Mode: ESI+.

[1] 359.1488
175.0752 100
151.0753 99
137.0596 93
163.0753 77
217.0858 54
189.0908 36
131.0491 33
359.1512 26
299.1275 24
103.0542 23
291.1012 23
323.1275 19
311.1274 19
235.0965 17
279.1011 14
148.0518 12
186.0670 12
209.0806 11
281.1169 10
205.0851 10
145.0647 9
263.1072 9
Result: Ion formula C20H23O6+; adduct and structure open. Estimated probability 1.00. It comes off at 3.3 min.
Peak formulas, by exact mass: 103.0542 C8H7+; 131.0491 C9H7O+; 137.0596 C8H9O2+; 145.0647 C10H9O+; 148.0518 C9H8O2+•; 151.0753 C9H11O2+; 163.0753 C10H11O2+; 175.0752 C11H11O2+; 186.0670 C12H10O2+•; 189.0908 C12H13O2+; 205.0851 C12H13O3+; 209.0806 C11H13O4+; 217.0858 C13H13O3+; 235.0965 C13H15O4+; 263.1072 C18H15O2+ (loss of C2H8O4); 279.1011 C18H15O3+ (loss of C2H8O3); 281.1169 C18H17O3+ (loss of C2H6O3); 291.1012 C19H15O3+ (loss of CH8O3); 299.1275 C18H19O4+ (loss of C2H4O2); 311.1274 C19H19O4+ (loss of CH4O2); 323.1275 C20H19O4+ (loss of 2 H2O); 359.1512 precursor

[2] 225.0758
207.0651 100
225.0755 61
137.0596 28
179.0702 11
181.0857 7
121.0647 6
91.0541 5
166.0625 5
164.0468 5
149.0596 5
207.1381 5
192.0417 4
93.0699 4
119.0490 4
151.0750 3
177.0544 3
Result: C11H13O5+; most likely C11H12O5 as [M+H]+. No structure assigned. Estimated probability 0.91. It comes off at 3.3 min.
Peak formulas, by exact mass: 91.0541 C7H7+; 121.0647 C8H9O+; 137.0596 C8H9O2+ (loss of C3H4O3); 149.0596 C9H9O2+ (loss of C2H4O3); 179.0702 C10H11O3+ (loss of CH2O2); 181.0857 C10H13O3+ (loss of CO2); 207.0651 C11H11O4+ (loss of H2O); 225.0755 precursor

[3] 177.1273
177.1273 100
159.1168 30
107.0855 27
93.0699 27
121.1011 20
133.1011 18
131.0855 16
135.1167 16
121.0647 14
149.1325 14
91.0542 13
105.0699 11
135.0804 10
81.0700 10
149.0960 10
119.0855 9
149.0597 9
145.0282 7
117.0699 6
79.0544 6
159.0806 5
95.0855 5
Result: Ion formula C12H17O+; adduct and structure open. Estimated probability 1.00. It comes off at 3.3 min.
Peak formulas, by exact mass: 79.0544 C6H7+ (loss of C6H10O); 81.0700 C6H9+ (loss of C6H8O); 91.0542 C7H7+ (loss of C5H10O); 93.0699 C7H9+ (loss of C5H8O); 95.0855 C7H11+ (loss of C5H6O); 105.0699 C8H9+ (loss of C4H8O); 107.0855 C8H11+ (loss of C4H6O); 117.0699 C9H9+ (loss of C3H8O); 119.0855 C9H11+ (loss of C3H6O); 121.0647 C8H9O+ (loss of C4H8); 131.0855 C10H11+ (loss of C2H6O); 135.0804 C9H11O+ (loss of C3H6); 149.0960 C10H13O+ (loss of C2H4); 149.1325 C11H17+ (loss of CO); 177.1273 precursor

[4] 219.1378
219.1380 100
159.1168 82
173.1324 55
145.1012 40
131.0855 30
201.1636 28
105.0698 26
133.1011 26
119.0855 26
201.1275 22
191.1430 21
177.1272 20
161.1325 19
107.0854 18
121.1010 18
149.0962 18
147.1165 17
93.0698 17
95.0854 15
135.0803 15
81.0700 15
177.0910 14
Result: Ion formula C14H19O2+; adduct and structure open. Estimated probability 1.00. It comes off at 3.4 min.
Peak formulas, by exact mass: 81.0700 C6H9+; 93.0698 C7H9+; 95.0854 C7H11+; 105.0698 C8H9+; 107.0854 C8H11+; 119.0855 C9H11+; 131.0855 C10H11+ (loss of C4H8O2); 135.0803 C9H11O+ (loss of C5H8O); 149.0962 C10H13O+ (loss of C4H6O); 161.1325 C12H17+ (loss of C2H2O2); 173.1324 C13H17+ (loss of CH2O2); 177.0910 C11H13O2+ (loss of C3H6); 177.1272 C12H17O+ (loss of C2H2O); 191.1430 C13H19O+ (loss of CO); 201.1275 C14H17O+ (loss of H2O); 219.1380 precursor

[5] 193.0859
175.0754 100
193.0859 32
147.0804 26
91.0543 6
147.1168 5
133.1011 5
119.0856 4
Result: C11H13O3+; most likely C11H12O3 as [M+H]+. No structure assigned. Estimated probability 0.97. It comes off at 3.4 min.
Peak formulas, by exact mass: 91.0543 C7H7+; 147.0804 C10H11O+ (loss of CH2O2); 175.0754 C11H11O2+ (loss of H2O); 193.0859 precursor
Chance of each structure for C11H12O3 [M+H]+: 5-Methylmellein, Cc1ccc(O)c2c1CC(C)OC2=O, p=0.13; 8-methoxy-3-methyl-3,4-dihydro-1H-2-benzopyran-1-one, COc1cccc2c1C(=O)OC(C)C2, p=0.13; 8-hydroxy-3,7-dimethyl-3,4-dihydroisochromen-1-one, Cc1ccc2c(c1O)C(=O)OC(C)C2, p=0.05; 8-hydroxy-3,6-dimethyl-3,4-dihydroisochromen-1-one, Cc1cc(O)c2c(c1)CC(C)OC2=O, p=0.05; not listed, p=0.64

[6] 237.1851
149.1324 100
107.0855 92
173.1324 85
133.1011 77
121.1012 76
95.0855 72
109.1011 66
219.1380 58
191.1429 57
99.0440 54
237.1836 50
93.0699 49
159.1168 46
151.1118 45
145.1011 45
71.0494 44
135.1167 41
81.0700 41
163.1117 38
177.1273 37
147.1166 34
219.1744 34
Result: Ion formula C15H25O2+; adduct and structure open. Estimated probability 1.00. It comes off at 3.4 min.
Peak formulas, by exact mass: 71.0494 C4H7O+; 81.0700 C6H9+; 93.0699 C7H9+; 95.0855 C7H11+; 99.0440 C5H7O2+; 107.0855 C8H11+; 109.1011 C8H13+; 149.1324 C11H17+ (loss of C4H8O2); 151.1118 C10H15O+ (loss of C5H10O); 163.1117 C11H15O+ (loss of C4H10O); 173.1324 C13H17+ (loss of C2H8O2); 177.1273 C12H17O+ (loss of C3H8O); 191.1429 C13H19O+ (loss of C2H6O); 219.1744 C15H23O+ (loss of H2O); 237.1836 precursor

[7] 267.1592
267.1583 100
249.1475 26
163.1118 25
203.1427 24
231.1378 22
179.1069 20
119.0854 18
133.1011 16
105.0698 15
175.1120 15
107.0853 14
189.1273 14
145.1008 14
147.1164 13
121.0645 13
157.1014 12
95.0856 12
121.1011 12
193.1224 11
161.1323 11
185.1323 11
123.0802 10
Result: Ion formula C15H23O4+; adduct and structure open. Estimated probability 1.00. It comes off at 3.4 min.
Peak formulas, by exact mass: 95.0856 C7H11+; 105.0698 C8H9+; 107.0853 C8H11+; 119.0854 C9H11+; 121.0645 C8H9O+; 123.0802 C8H11O+; 157.1014 C12H13+; 161.1323 C12H17+; 163.1118 C11H15O+; 175.1120 C12H15O+ (loss of C3H8O3); 179.1069 C11H15O2+ (loss of C4H8O2); 185.1323 C14H17+ (loss of CH6O4); 189.1273 C13H17O+ (loss of C2H6O3); 193.1224 C12H17O2+ (loss of C3H6O2); 203.1427 C14H19O+ (loss of CH2O2 + H2O); 231.1378 C15H19O2+ (loss of 2 H2O); 249.1475 C15H21O3+ (loss of H2O); 267.1583 precursor

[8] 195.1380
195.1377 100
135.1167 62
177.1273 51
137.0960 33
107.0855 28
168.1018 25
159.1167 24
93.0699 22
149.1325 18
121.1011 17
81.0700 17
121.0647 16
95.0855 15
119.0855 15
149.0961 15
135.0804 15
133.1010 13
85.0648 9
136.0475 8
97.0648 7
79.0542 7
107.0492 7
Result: Ion formula C12H19O2+; adduct and structure open. Estimated probability 1.00. It comes off at 3.4 min.
Peak formulas, by exact mass: 79.0542 C6H7+; 81.0700 C6H9+; 85.0648 C5H9O+; 93.0699 C7H9+; 95.0855 C7H11+; 97.0648 C6H9O+ (loss of C6H10O); 107.0492 C7H7O+ (loss of C5H12O); 107.0855 C8H11+ (loss of C4H8O2); 119.0855 C9H11+ (loss of C3H8O2); 121.0647 C8H9O+ (loss of C4H10O); 135.0804 C9H11O+ (loss of C3H8O); 137.0960 C9H13O+ (loss of C3H6O); 149.0961 C10H13O+ (loss of C2H6O); 149.1325 C11H17+ (loss of CH2O2); 177.1273 C12H17O+ (loss of H2O); 195.1377 precursor

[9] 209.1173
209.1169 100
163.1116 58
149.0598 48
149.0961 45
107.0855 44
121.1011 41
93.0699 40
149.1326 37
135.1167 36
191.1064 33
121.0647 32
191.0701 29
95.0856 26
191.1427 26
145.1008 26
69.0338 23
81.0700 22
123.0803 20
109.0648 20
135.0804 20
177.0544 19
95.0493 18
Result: Ion formula C12H17O3+; adduct and structure open. Estimated probability 0.99. It comes off at 3.5 min.
Peak formulas, by exact mass: 69.0338 C4H5O+; 81.0700 C6H9+; 93.0699 C7H9+; 95.0493 C6H7O+; 95.0856 C7H11+; 107.0855 C8H11+; 109.0648 C7H9O+; 121.0647 C8H9O+ (loss of C4H8O2); 123.0803 C8H11O+ (loss of C4H6O2); 135.0804 C9H11O+ (loss of C3H6O2); 149.0598 C9H9O2+ (loss of C3H8O); 149.0961 C10H13O+ (loss of C2H4O2); 163.1116 C11H15O+ (loss of CH2O2); 191.1064 C12H15O2+ (loss of H2O); 209.1169 precursor

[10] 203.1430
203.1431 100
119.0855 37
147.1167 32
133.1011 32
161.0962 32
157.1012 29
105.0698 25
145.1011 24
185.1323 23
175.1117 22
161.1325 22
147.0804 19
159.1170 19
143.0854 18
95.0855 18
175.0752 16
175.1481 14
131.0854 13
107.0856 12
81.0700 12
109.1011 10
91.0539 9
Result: Ion formula C14H19O+; adduct and structure open. Estimated probability 1.00. It comes off at 3.5 min.
Peak formulas, by exact mass: 81.0700 C6H9+; 91.0539 C7H7+; 95.0855 C7H11+; 105.0698 C8H9+ (loss of C6H10O); 107.0856 C8H11+ (loss of C6H8O); 109.1011 C8H13+ (loss of C6H6O); 119.0855 C9H11+ (loss of C5H8O); 131.0854 C10H11+ (loss of C4H8O); 143.0854 C11H11+ (loss of C3H8O); 147.0804 C10H11O+ (loss of C4H8); 157.1012 C12H13+ (loss of C2H6O); 161.0962 C11H13O+ (loss of C3H6); 161.1325 C12H17+ (loss of C2H2O); 175.1117 C12H15O+ (loss of C2H4); 175.1481 C13H19+ (loss of CO); 185.1323 C14H17+ (loss of H2O); 203.1431 precursor

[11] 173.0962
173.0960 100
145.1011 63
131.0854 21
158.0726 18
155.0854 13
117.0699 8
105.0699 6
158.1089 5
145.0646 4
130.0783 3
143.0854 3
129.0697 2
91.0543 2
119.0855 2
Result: Ion formula C12H13O+; adduct and structure open. Estimated probability 0.99. It comes off at 3.6 min.
Peak formulas, by exact mass: 105.0699 C8H9+ (loss of C4H4O); 117.0699 C9H9+ (loss of C3H4O); 131.0854 C10H11+ (loss of C2H2O); 143.0854 C11H11+ (loss of CH2O); 145.0646 C10H9O+ (loss of C2H4); 155.0854 C12H11+ (loss of H2O); 158.0726 C11H10O+•; 173.0960 precursor

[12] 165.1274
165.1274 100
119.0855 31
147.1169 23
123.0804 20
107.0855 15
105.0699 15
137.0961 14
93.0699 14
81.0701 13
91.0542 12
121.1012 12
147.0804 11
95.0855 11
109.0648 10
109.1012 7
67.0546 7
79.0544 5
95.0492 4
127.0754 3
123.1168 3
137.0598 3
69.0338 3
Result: Ion formula C11H17O+; adduct and structure open. Estimated probability 1.00. It comes off at 3.6 min.
Peak formulas, by exact mass: 67.0546 C5H7+ (loss of C6H10O); 69.0338 C4H5O+ (loss of C7H12); 79.0544 C6H7+ (loss of C5H10O); 81.0701 C6H9+ (loss of C5H8O); 91.0542 C7H7+ (loss of C4H10O); 93.0699 C7H9+ (loss of C4H8O); 95.0492 C6H7O+ (loss of C5H10); 95.0855 C7H11+ (loss of C4H6O); 105.0699 C8H9+ (loss of C3H8O); 107.0855 C8H11+ (loss of C3H6O); 109.0648 C7H9O+ (loss of C4H8); 109.1012 C8H13+ (loss of C3H4O); 119.0855 C9H11+ (loss of C2H6O); 123.0804 C8H11O+ (loss of C3H6); 123.1168 C9H15+ (loss of C2H2O); 137.0961 C9H13O+ (loss of C2H4); 165.1274 precursor

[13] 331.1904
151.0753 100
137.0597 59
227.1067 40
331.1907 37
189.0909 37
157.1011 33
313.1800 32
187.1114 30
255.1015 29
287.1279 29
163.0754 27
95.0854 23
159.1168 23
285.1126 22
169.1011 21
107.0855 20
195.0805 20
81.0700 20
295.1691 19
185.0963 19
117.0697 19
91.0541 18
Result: Ion formula C20H27O4+; adduct and structure open. Estimated probability 0.99. It comes off at 3.6 min.
Peak formulas, by exact mass: 81.0700 C6H9+; 91.0541 C7H7+; 95.0854 C7H11+; 107.0855 C8H11+; 117.0697 C9H9+; 137.0597 C8H9O2+; 151.0753 C9H11O2+; 157.1011 C12H13+; 163.0754 C10H11O2+; 169.1011 C13H13+; 185.0963 C13H13O+; 187.1114 C13H15O+; 189.0909 C12H13O2+; 227.1067 C15H15O2+; 287.1279 C17H19O4+ (loss of C3H8); 295.1691 C20H23O2+ (loss of 2 H2O); 313.1800 C20H25O3+ (loss of H2O); 331.1907 precursor

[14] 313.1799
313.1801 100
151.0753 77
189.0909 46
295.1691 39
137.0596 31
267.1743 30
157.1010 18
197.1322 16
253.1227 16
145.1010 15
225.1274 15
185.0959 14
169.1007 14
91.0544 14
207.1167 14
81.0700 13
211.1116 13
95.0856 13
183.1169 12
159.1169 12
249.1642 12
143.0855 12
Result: Ion formula C20H25O3+; adduct and structure open. Estimated probability 0.99. It comes off at 3.6 min.
Peak formulas, by exact mass: 81.0700 C6H9+; 91.0544 C7H7+; 95.0856 C7H11+; 137.0596 C8H9O2+; 143.0855 C11H11+; 151.0753 C9H11O2+; 157.1010 C12H13+; 169.1007 C13H13+; 183.1169 C14H15+; 185.0959 C13H13O+; 189.0909 C12H13O2+; 197.1322 C15H17+; 207.1167 C16H15+; 211.1116 C15H15O+; 225.1274 C16H17O+ (loss of C4H8O2); 249.1642 C19H21+ (loss of CH2O2 + H2O); 253.1227 C17H17O2+ (loss of C3H8O); 267.1743 C19H23O+ (loss of CH2O2); 295.1691 C20H23O2+ (loss of H2O); 313.1801 precursor

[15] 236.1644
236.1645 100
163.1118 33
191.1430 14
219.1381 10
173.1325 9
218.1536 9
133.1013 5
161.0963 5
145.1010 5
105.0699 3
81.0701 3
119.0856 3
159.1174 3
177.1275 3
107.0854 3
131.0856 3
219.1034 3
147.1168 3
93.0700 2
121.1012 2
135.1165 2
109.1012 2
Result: Ion formula C14H22NO2+; adduct and structure open. Estimated probability 0.94. It comes off at 3.6 min.
Peak formulas, by exact mass: 81.0701 C6H9+; 93.0700 C7H9+; 105.0699 C8H9+; 107.0854 C8H11+; 109.1012 C8H13+; 119.0856 C9H11+; 131.0856 C10H11+; 161.0963 C11H13O+ (loss of C3H9NO); 163.1118 C11H15O+ (loss of C3H7NO); 173.1325 C13H17+ (loss of CH5NO2); 177.1275 C12H17O+ (loss of C2H5NO); 191.1430 C13H19O+ (loss of CH3NO); 218.1536 C14H20NO+ (loss of H2O); 219.1381 C14H19O2+ (loss of NH3); 236.1645 precursor

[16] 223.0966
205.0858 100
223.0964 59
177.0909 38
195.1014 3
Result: C12H15O4+; most likely C12H14O4 as [M+H]+. No structure assigned. Estimated probability 0.98. It comes off at 3.6 min.
Peak formulas, by exact mass: 177.0909 C11H13O2+ (loss of CH2O2); 205.0858 C12H13O3+ (loss of H2O); 223.0964 precursor

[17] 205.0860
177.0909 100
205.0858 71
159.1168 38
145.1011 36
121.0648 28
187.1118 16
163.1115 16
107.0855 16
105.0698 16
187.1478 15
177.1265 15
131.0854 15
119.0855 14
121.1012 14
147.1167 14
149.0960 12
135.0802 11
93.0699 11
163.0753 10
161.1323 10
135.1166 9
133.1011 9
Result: Ion formula C12H13O3+; adduct and structure open. Estimated probability 0.98. It comes off at 3.7 min.
Peak formulas, by exact mass: 93.0699 C7H9+; 105.0698 C8H9+; 107.0855 C8H11+ (loss of C4H2O3); 119.0855 C9H11+ (loss of C3H2O3); 121.0648 C8H9O+ (loss of C4H4O2); 131.0854 C10H11+ (loss of C2H2O3); 135.0802 C9H11O+ (loss of C3H2O2); 149.0960 C10H13O+ (loss of C2O2); 163.0753 C10H11O2+ (loss of C2H2O); 177.0909 C11H13O2+ (loss of CO); 205.0858 precursor

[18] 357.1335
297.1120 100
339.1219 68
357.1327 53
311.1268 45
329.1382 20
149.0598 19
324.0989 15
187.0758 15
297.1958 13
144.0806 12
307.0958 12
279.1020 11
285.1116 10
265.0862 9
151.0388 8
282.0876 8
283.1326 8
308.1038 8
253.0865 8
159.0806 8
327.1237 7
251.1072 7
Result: Ion formula C20H21O6+; adduct and structure open. Estimated probability 1.00. It comes off at 3.7 min.
Peak formulas, by exact mass: 149.0598 C9H9O2+; 151.0388 C8H7O3+; 159.0806 C11H11O+; 187.0758 C12H11O2+; 251.1072 C17H15O2+; 253.0865 C16H13O3+; 265.0862 C17H13O3+ (loss of C3H8O3); 279.1020 C18H15O3+ (loss of C2H6O3); 283.1326 C18H19O3+ (loss of C2H2O3); 285.1116 C17H17O4+ (loss of C3H4O2); 297.1120 C18H17O4+ (loss of C2H4O2); 307.0958 C19H15O4+ (loss of CH6O2); 311.1268 C19H19O4+ (loss of CH2O2); 324.0989 C19H16O5+•; 329.1382 C19H21O5+ (loss of CO); 339.1219 C20H19O5+ (loss of H2O); 357.1327 precursor

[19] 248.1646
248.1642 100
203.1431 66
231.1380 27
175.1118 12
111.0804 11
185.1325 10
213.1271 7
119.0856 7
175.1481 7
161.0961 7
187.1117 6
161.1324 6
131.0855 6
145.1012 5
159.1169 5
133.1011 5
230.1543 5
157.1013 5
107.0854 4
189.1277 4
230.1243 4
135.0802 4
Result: Ion formula C15H22NO2+; adduct and structure open. Class: Prenol lipids. Estimated probability 1.00. It comes off at 3.7 min.
Peak formulas, by exact mass: 107.0854 C8H11+; 111.0804 C7H11O+; 119.0856 C9H11+; 131.0855 C10H11+; 135.0802 C9H11O+; 157.1013 C12H13+ (loss of C3H9NO2); 161.0961 C11H13O+ (loss of C4H9NO); 161.1324 C12H17+ (loss of C3H5NO2); 175.1118 C12H15O+ (loss of C3H7NO); 175.1481 C13H19+ (loss of C2H3NO2); 185.1325 C14H17+ (loss of CH5NO2); 187.1117 C13H15O+ (loss of C2H7NO); 189.1277 C13H17O+ (loss of C2H5NO); 203.1431 C14H19O+ (loss of CH3NO); 213.1271 C15H17O+ (loss of H2O + NH3); 230.1543 C15H20NO+ (loss of H2O); 231.1380 C15H19O2+ (loss of NH3); 248.1642 precursor

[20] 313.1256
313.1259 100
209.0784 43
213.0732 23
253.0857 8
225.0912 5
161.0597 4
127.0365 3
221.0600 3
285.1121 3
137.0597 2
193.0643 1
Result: C13H22NaO7+; most likely C13H22O7 as [M+Na]+. No structure assigned. Estimated probability 0.96. It comes off at 3.7 min.
Peak formulas, by exact mass: 127.0365 C4H8NaO3+; 137.0597 C8H9O2+; 161.0597 C10H9O2+; 209.0784 C9H14NaO4+; 213.0732 C8H14NaO5+; 313.1259 precursor
Chance of each structure for C13H22O7 [M+Na]+: COC(=O)CC(C)OC(=O)CC(C)OC(=O)CC(C)O, p=0.39; not listed, p=0.61

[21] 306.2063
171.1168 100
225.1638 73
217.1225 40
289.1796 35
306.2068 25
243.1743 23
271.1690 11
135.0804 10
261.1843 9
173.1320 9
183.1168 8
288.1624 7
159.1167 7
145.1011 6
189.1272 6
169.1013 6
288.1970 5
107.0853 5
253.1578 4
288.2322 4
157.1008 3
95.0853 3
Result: Ion formula C18H28NO3+; adduct and structure open. Estimated probability 1.00. It comes off at 3.8 min.
Peak formulas, by exact mass: 107.0853 C8H11+; 135.0804 C9H11O+; 171.1168 C13H15+; 173.1320 C13H17+; 189.1272 C13H17O+; 217.1225 C14H17O2+ (loss of C4H11NO); 225.1638 C17H21+ (loss of CH7NO3); 243.1743 C17H23O+ (loss of CH5NO2); 253.1578 C18H21O+ (loss of 2 H2O + NH3); 261.1843 C17H25O2+ (loss of CH3NO); 271.1690 C18H23O2+ (loss of H2O + NH3); 289.1796 C18H25O3+ (loss of NH3); 306.2068 precursor

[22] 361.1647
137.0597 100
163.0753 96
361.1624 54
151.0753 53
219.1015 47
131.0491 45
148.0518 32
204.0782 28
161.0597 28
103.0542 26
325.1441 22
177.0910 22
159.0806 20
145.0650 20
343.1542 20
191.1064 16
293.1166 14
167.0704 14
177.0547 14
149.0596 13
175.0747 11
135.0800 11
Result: Ion formula C20H25O6+; adduct and structure open. Estimated probability 1.00. It comes off at 3.8 min.
Peak formulas, by exact mass: 103.0542 C8H7+; 131.0491 C9H7O+; 135.0800 C9H11O+; 137.0597 C8H9O2+; 145.0650 C10H9O+; 148.0518 C9H8O2+•; 149.0596 C9H9O2+; 151.0753 C9H11O2+; 159.0806 C11H11O+; 161.0597 C10H9O2+; 163.0753 C10H11O2+; 167.0704 C9H11O3+; 175.0747 C11H11O2+; 177.0547 C10H9O3+; 177.0910 C11H13O2+; 191.1064 C12H15O2+; 204.0782 C12H12O3+•; 219.1015 C13H15O3+; 293.1166 C19H17O3+ (loss of CH8O3); 325.1441 C20H21O4+ (loss of 2 H2O); 343.1542 C20H23O5+ (loss of H2O); 361.1624 precursor

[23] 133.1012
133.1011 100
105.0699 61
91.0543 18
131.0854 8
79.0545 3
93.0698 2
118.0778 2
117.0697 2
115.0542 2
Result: Ion formula C10H13+; adduct and structure open. Estimated probability 1.00. It comes off at 3.8 min.
Peak formulas, by exact mass: 79.0545 C6H7+ (loss of C4H6); 91.0543 C7H7+ (loss of C3H6); 105.0699 C8H9+ (loss of C2H4)

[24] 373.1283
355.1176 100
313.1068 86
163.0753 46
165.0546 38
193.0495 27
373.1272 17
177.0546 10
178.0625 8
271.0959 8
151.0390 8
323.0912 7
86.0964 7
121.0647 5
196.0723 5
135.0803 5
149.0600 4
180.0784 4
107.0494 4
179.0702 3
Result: Ion formula C20H21O7+; adduct and structure open. Estimated probability 0.99. It comes off at 3.8 min.
Peak formulas, by exact mass: 121.0647 C8H9O+; 135.0803 C9H11O+; 149.0600 C9H9O2+; 151.0390 C8H7O3+; 163.0753 C10H11O2+; 165.0546 C9H9O3+; 177.0546 C10H9O3+; 193.0495 C10H9O4+; 271.0959 C16H15O4+; 313.1068 C18H17O5+ (loss of C2H4O2); 323.0912 C19H15O5+ (loss of CH6O2); 355.1176 C20H19O6+ (loss of H2O); 373.1272 precursor

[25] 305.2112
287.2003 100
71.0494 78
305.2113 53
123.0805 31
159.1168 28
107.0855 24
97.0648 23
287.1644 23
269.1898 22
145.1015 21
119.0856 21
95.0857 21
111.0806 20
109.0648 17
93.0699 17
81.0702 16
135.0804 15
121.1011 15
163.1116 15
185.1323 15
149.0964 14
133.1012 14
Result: Ion formula C19H29O3+; adduct and structure open. Estimated probability 0.99. It comes off at 3.8 min.
Peak formulas, by exact mass: 71.0494 C4H7O+; 81.0702 C6H9+; 93.0699 C7H9+; 95.0857 C7H11+; 97.0648 C6H9O+; 107.0855 C8H11+; 109.0648 C7H9O+; 111.0806 C7H11O+; 119.0856 C9H11+; 123.0805 C8H11O+; 135.0804 C9H11O+; 149.0964 C10H13O+; 163.1116 C11H15O+; 185.1323 C14H17+; 269.1898 C19H25O+ (loss of 2 H2O); 287.2003 C19H27O2+ (loss of H2O); 305.2113 precursor

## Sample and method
Source given for the study: environmental samples
Instrument: Q Exactive
Preparation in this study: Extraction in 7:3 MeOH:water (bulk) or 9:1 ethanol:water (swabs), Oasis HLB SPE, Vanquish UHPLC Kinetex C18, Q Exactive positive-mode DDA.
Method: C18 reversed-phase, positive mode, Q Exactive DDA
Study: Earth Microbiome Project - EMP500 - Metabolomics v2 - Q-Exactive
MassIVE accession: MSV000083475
